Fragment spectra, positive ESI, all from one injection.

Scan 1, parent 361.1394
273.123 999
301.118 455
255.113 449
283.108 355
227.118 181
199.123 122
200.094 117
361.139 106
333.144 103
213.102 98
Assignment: Ion C18H21N2O6+, likely [M+H]+ of C18H20N2O6; structure open. Observed at 317 s.
Peak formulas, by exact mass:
  199.123: C13H15N2+ (C5H6O6 lost)
  200.094: C12H12N2O+•
  213.102: C13H13N2O+ (C5H8O5 lost)
  227.118: C14H15N2O+ (C4H6O5 lost)
  255.113: C15H15N2O2+ (C3H6O4 lost)
  273.123: C15H17N2O3+ (C3H4O3 lost)
  283.108: C16H15N2O3+ (C2H6O3 lost)
  361.139: precursor
Candidates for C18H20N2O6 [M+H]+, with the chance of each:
  CC1=C(CCC(=O)O)C(=Cc2[nH]c(C=O)c(C)c2CCC(=O)O)NC1=O (in silico) 9%
  Cc1c(-c2[nH]c(C=O)c(CCC(=O)O)c2C)[nH]c(C=O)c1CCC(=O)O (in silico) 3%
  Cc1c(C=O)[nH]c(-c2[nH]c(C=O)c(C)c2CCC(=O)O)c1CCC(=O)O (in silico) 3%
  not listed 85%

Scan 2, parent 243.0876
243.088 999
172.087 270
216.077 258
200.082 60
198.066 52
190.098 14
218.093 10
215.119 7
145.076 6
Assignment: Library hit: lumichrome; C12H10N4O2; [M+H]+; Cc1cc2nc3nc(O)nc(O)c3nc2cc1C. Compound class: Pteridines and derivatives. Observed at 370 s.
Peak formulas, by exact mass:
  172.087: C10H10N3+ (C2HNO2 lost)
  198.066: C11H8N3O+ (CH3NO lost)
  200.082: C11H10N3O+ (HNCO lost)
  216.077: C11H10N3O2+ (HCN lost)
  243.088: precursor

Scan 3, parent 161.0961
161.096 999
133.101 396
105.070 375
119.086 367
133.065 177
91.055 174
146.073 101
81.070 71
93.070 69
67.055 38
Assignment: The ion is C11H13O+. Observed at 622 s.
Peak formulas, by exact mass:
  67.055: C5H7+ (C6H6O lost)
  81.070: C6H9+ (C5H4O lost)
  91.055: C7H7+ (C4H6O lost)
  93.070: C7H9+ (C4H4O lost)
  105.070: C8H9+ (C3H4O lost)
  119.086: C9H11+ (C2H2O lost)
  133.065: C9H9O+ (C2H4 lost)
  133.101: C10H13+ (CO lost)
  146.073: C10H10O+•
  161.096: precursor

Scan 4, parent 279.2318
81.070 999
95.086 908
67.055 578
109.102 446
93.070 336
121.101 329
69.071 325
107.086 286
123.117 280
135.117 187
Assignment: The ion is C18H31O2+. Likely class: Fatty Acyls. Observed at 421 s.
Peak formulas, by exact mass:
  67.055: C5H7+
  69.071: C5H9+
  81.070: C6H9+ (C12H22O2 lost)
  93.070: C7H9+ (C11H22O2 lost)
  95.086: C7H11+ (C11H20O2 lost)
  107.086: C8H11+ (C10H20O2 lost)
  109.102: C8H13+ (C10H18O2 lost)
  121.101: C9H13+ (C9H18O2 lost)
  123.117: C9H15+ (C9H16O2 lost)
  135.117: C10H15+ (C8H16O2 lost)

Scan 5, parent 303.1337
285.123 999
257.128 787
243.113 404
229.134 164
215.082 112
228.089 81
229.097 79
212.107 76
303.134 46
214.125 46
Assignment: Ion C16H19N2O4+, likely [M+H]+ of C16H18N2O4; structure open. Observed at 362 s.
Peak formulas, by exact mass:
  212.107: C14H14NO+ (C2H5NO3 lost)
  215.082: C12H11N2O2+ (C4H8O2 lost)
  229.097: C13H13N2O2+ (C3H6O2 lost)
  229.134: C14H17N2O+ (C2H2O3 lost)
  243.113: C14H15N2O2+ (C2H4O2 lost)
  257.128: C15H17N2O2+ (CH2O2 lost)
  285.123: C16H17N2O3+ (H2O lost)
  303.134: precursor
Candidates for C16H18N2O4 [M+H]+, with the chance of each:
  C=CC1=C(C)C(=CC2=C(C)C(CCC(=O)O)C(=O)N2)NC1=O 26%
  C=CC1=C(C)C(=O)NC1=CC1=C(C)C(CCC(=O)O)C(=O)N1 26%
  not listed 48%

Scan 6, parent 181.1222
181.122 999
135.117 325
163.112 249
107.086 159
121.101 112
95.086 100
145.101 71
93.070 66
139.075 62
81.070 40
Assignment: Neutral formula C11H16O2 ([M+H]+); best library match Dihydroactinidiolide, SMILES CC1(C)CCCC2(C)OC(=O)C=C12. (Organoheterocyclic compounds > Benzofurans). Observed at 547 s.
Peak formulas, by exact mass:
  81.070: C6H9+ (C5H8O2 lost)
  93.070: C7H9+ (C4H8O2 lost)
  95.086: C7H11+ (C4H6O2 lost)
  107.086: C8H11+ (C3H6O2 lost)
  121.101: C9H13+ (C2H4O2 lost)
  135.117: C10H15+ (CH2O2 lost)
  139.075: C8H11O2+ (C3H6 lost)
  145.101: C11H13+ (2 H2O lost)
  163.112: C11H15O+ (H2O lost)
  181.122: precursor

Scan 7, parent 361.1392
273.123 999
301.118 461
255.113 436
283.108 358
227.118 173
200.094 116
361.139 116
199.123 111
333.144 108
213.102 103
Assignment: Ion C18H21N2O6+, likely [M+H]+ of C18H20N2O6; structure open. Observed at 388 s.
Peak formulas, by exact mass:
  199.123: C13H15N2+ (C5H6O6 lost)
  200.094: C12H12N2O+•
  213.102: C13H13N2O+ (C5H8O5 lost)
  227.118: C14H15N2O+ (C4H6O5 lost)
  255.113: C15H15N2O2+ (C3H6O4 lost)
  273.123: C15H17N2O3+ (C3H4O3 lost)
  283.108: C16H15N2O3+ (C2H6O3 lost)
  301.118: C16H17N2O4+ (C2H4O2 lost)
  361.139: precursor
Candidates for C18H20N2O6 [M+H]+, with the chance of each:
  CC1=C(CCC(=O)O)C(=Cc2[nH]c(C=O)c(C)c2CCC(=O)O)NC1=O (in silico) 9%
  Cc1c(-c2[nH]c(C=O)c(CCC(=O)O)c2C)[nH]c(C=O)c1CCC(=O)O (in silico) 3%
  Cc1c(C=O)[nH]c(-c2[nH]c(C=O)c(C)c2CCC(=O)O)c1CCC(=O)O (in silico) 3%
  not listed 85%

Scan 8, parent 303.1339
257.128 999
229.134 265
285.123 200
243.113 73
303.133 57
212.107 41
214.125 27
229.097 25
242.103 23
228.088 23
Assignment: Ion C16H19N2O4+, likely [M+H]+ of C16H18N2O4; structure open. Observed at 409 s.
Peak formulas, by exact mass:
  212.107: C14H14NO+ (C2H5NO3 lost)
  229.134: C14H17N2O+ (C2H2O3 lost)
  243.113: C14H15N2O2+ (C2H4O2 lost)
  257.128: C15H17N2O2+ (CH2O2 lost)
  285.123: C16H17N2O3+ (H2O lost)
  303.133: precursor
Candidates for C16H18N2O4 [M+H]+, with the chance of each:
  C=CC1=C(C)C(=CC2=C(C)C(CCC(=O)O)C(=O)N2)NC1=O 10%
  CCC1=C(C)C(=O)NC1=CC1=NC(=O)C(CCC(=O)O)=C1C (in silico) 7%
  not listed 83%

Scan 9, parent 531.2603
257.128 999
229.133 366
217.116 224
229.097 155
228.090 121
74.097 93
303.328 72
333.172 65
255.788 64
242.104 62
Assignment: Unknown. Observed at 438 s.

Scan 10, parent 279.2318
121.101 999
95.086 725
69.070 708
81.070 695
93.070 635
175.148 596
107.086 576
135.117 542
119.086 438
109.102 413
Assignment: Level 4: C18H31O2+. Observed at 349 s.
Peak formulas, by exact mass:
  69.070: C5H9+
  81.070: C6H9+ (C12H22O2 lost)
  93.070: C7H9+ (C11H22O2 lost)
  95.086: C7H11+ (C11H20O2 lost)
  107.086: C8H11+ (C10H20O2 lost)
  109.102: C8H13+ (C10H18O2 lost)
  119.086: C9H11+ (C9H20O2 lost)
  121.101: C9H13+ (C9H18O2 lost)
  135.117: C10H15+ (C8H16O2 lost)
  175.148: C13H19+ (C5H12O2 lost)

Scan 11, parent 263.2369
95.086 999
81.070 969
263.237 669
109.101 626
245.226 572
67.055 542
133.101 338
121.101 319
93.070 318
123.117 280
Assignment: The ion is C18H31O+. Likely class: Fatty Acyls. Observed at 623 s.
Peak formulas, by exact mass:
  67.055: C5H7+ (C13H24O lost)
  81.070: C6H9+ (C12H22O lost)
  93.070: C7H9+ (C11H22O lost)
  95.086: C7H11+ (C11H20O lost)
  109.101: C8H13+ (C10H18O lost)
  121.101: C9H13+ (C9H18O lost)
  123.117: C9H15+ (C9H16O lost)
  133.101: C10H13+ (C8H18O lost)
  245.226: C18H29+ (H2O lost)
  263.237: precursor

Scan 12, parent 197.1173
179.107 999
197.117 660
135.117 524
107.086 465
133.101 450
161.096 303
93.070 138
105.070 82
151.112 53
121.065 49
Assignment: Putatively Loliolide (C11H16O3, [M+H]+): CC1(C)CC(O)CC2(C)OC(=O)C=C12. Class: Organoheterocyclic compounds > Benzofurans. Observed at 341 s.
Peak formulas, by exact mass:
  93.070: C7H9+ (C4H8O3 lost)
  105.070: C8H9+ (C3H8O3 lost)
  107.086: C8H11+ (C3H6O3 lost)
  121.065: C8H9O+ (C3H8O2 lost)
  133.101: C10H13+ (CH2O2 + H2O lost)
  135.117: C10H15+ (CH2O3 lost)
  151.112: C10H15O+ (CH2O2 lost)
  161.096: C11H13O+ (2 H2O lost)
  179.107: C11H15O2+ (H2O lost)
  197.117: precursor

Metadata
Sample origin: Chlorogloeopsis fritschii PCC 6912
Mass spectrometer: Q Exactive HF
Material: culture supernatant
Extract: solid phase extraction
Setting: shaking flask culture
Data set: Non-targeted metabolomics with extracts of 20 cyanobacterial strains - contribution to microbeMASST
